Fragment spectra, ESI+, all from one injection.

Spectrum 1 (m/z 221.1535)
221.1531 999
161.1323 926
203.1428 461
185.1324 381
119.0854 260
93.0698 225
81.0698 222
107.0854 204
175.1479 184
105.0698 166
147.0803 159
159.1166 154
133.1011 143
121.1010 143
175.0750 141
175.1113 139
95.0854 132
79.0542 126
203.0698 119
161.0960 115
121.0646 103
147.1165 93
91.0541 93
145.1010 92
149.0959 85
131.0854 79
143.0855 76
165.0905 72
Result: Likely formula C14H20O2 ([M+H]+, ion C14H21O2+). It comes off at 3.8 min.
Fragment ions: 79.0542: C6H7+; 81.0698: C6H9+; 91.0541: C7H7+; 93.0698: C7H9+; 95.0854: C7H11+; 105.0698: C8H9+; 107.0854: C8H11+; 119.0854: C9H11+; 121.0646: C8H9O+; 131.0854: C10H11+ (C4H10O2 lost); 133.1011: C10H13+ (C4H8O2 lost); 143.0855: C11H11+ (C3H10O2 lost); 145.1010: C11H13+ (C3H8O2 lost); 147.0803: C10H11O+ (C4H10O lost); 147.1165: C11H15+ (C3H6O2 lost); 149.0959: C10H13O+ (C4H8O lost); 159.1166: C12H15+ (C2H6O2 lost); 161.0960: C11H13O+ (C3H8O lost); 161.1323: C12H17+ (C2H4O2 lost); 165.0905: C10H13O2+ (C4H8 lost); 175.1113: C12H15O+ (C2H6O lost); 175.1479: C13H19+ (CH2O2 lost); 185.1324: C14H17+ (2 H2O lost); 203.1428: C14H19O+ (H2O lost); 221.1531: precursor

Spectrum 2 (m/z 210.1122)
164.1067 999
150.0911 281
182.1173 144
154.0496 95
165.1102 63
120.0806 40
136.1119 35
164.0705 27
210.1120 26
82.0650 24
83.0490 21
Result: Ion formula C11H16NO3+; adduct and structure open. It comes off at 3.8 min.
Fragment ions: 120.0806: C8H10N+ (C3H6O3 lost); 150.0911: C9H12NO+ (C2H4O2 lost); 154.0496: C7H8NO3+ (C4H8 lost); 164.1067: C10H14NO+ (CH2O2 lost); 182.1173: C10H16NO2+ (CO lost); 210.1120: precursor

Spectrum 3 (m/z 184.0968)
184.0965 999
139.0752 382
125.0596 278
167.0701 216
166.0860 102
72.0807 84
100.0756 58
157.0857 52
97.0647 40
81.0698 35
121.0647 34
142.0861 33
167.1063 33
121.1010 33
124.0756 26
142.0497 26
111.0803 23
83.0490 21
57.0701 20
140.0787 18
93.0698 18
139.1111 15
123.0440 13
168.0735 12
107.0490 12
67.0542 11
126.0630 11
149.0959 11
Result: Likely formula C9H13NO3 ([M+H]+, ion C9H14NO3+). It comes off at 3.8 min.
Fragment ions: 57.0701: C4H9+; 72.0807: C4H10N+; 81.0698: C6H9+; 83.0490: C5H7O+; 93.0698: C7H9+ (C2H5NO3 lost); 97.0647: C6H9O+ (C3H5NO2 lost); 100.0756: C5H10NO+ (C4H4O2 lost); 111.0803: C7H11O+ (C2H3NO2 lost); 121.0647: C8H9O+ (CH5NO2 lost); 124.0756: C7H10NO+ (C2H4O2 lost); 125.0596: C7H9O2+ (C2H5NO lost); 139.0752: C8H11O2+ (CH3NO lost); 142.0497: C6H8NO3+ (C3H6 lost); 142.0861: C7H12NO2+ (C2H2O lost); 157.0857: C8H13O3+ (HCN lost); 166.0860: C9H12NO2+ (H2O lost); 167.0701: C9H11O3+ (NH3 lost); 184.0965: precursor
Ranked candidates for C9H13NO3 [M+H]+: 0.15 3-Aipta, CC(=O)C1=C(O)C(C(C)C)NC1=O; 0.85 other

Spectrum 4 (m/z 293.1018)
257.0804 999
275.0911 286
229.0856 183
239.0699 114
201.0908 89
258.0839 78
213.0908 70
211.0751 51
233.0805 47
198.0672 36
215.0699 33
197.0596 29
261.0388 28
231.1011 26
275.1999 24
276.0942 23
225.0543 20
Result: [M+H]+ of Altenuene (C15H16O6); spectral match. COc1cc(O)c2c(c1)C1=CC(O)C(O)CC1(C)OC2=O. Class: Benzopyrans. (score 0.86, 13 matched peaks). It comes off at 3.8 min.
Fragment ions: 197.0596: C13H9O2+ (C2H8O4 lost); 201.0908: C13H13O2+ (C2H4O4 lost); 211.0751: C14H11O2+ (CH6O4 lost); 213.0908: C14H13O2+ (CH4O4 lost); 215.0699: C13H11O3+ (C2H6O3 lost); 225.0543: C14H9O3+ (CH8O3 lost); 229.0856: C14H13O3+ (CH2O2 + H2O lost); 231.1011: C14H15O3+ (CH2O3 lost); 239.0699: C15H11O3+ (3 H2O lost); 257.0804: C15H13O4+ (2 H2O lost); 275.0911: C15H15O5+ (H2O lost)

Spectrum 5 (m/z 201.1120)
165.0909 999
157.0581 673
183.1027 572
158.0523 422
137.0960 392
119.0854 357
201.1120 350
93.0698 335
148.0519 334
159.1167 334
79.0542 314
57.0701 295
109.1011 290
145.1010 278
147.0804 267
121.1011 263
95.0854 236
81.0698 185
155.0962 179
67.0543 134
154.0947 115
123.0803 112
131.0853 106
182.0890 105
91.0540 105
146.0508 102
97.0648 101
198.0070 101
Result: Likely formula C10H16O4 ([M+H]+, ion C10H17O4+). It comes off at 3.8 min.
Fragment ions: 57.0701: C4H9+; 67.0543: C5H7+; 79.0542: C6H7+; 81.0698: C6H9+; 91.0540: C7H7+; 93.0698: C7H9+; 95.0854: C7H11+; 97.0648: C6H9O+; 109.1011: C8H13+ (C2H4O4 lost); 119.0854: C9H11+ (CH6O4 lost); 123.0803: C8H11O+ (C2H6O3 lost); 137.0960: C9H13O+ (CH2O2 + H2O lost); 147.0804: C10H11O+ (3 H2O lost); 165.0909: C10H13O2+ (2 H2O lost); 201.1120: precursor

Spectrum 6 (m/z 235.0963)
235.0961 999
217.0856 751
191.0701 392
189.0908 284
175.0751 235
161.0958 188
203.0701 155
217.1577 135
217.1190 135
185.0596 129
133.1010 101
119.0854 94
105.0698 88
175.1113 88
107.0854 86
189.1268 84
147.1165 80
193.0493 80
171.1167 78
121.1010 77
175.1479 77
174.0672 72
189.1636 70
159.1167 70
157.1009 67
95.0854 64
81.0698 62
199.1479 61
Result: Likely formula C13H14O4 ([M+H]+, ion C13H15O4+). It comes off at 3.8 min.
Fragment ions: 81.0698: C6H9+; 95.0854: C7H11+; 105.0698: C8H9+; 107.0854: C8H11+; 119.0854: C9H11+; 133.1010: C10H13+; 147.1165: C11H15+ (C2O4 lost); 157.1009: C12H13+ (CH2O4 lost); 161.0958: C11H13O+ (C2H2O3 lost); 175.0751: C11H11O2+ (C2H4O2 lost); 185.0596: C12H9O2+ (CH6O2 lost); 189.0908: C12H13O2+ (CH2O2 lost); 191.0701: C11H11O3+ (C2H4O lost); 193.0493: C10H9O4+ (C3H6 lost); 203.0701: C12H11O3+ (CH4O lost); 217.0856: C13H13O3+ (H2O lost); 235.0961: precursor

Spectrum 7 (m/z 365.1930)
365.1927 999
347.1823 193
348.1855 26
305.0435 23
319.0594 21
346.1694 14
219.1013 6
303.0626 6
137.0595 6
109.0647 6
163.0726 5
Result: Ion formula C18H30NaO6+; adduct and structure open. It comes off at 3.8 min.
Fragment ions: 347.1823: C18H28NaO5+ (H2O lost); 365.1927: precursor
Ranked candidates for C18H30O6 [M+Na]+: 0.29 2,3-Dinor-6-keto-prostaglandin F1 a, CCCCCC(O)C=CC1C(O)CC(O)C1CC(=O)CCC(=O)O; 0.71 other

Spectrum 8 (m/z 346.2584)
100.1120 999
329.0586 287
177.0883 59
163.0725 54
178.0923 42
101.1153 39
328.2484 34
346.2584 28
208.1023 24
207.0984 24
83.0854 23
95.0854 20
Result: Ion formula C18H36NO5+; adduct and structure open. This ion alone may not settle the call. It comes off at 3.8 min.
Fragment ions: 100.1120: C6H14N+; 346.2584: precursor

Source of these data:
Sample origin: Alternaria
Mass spectrometer: Q Exactive
Method: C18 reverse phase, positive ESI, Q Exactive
Extract: ethyl acetate
Material: fungal culture extract
Time: 3 weeks
Title: Chemical and Genetic Fungal Diversity
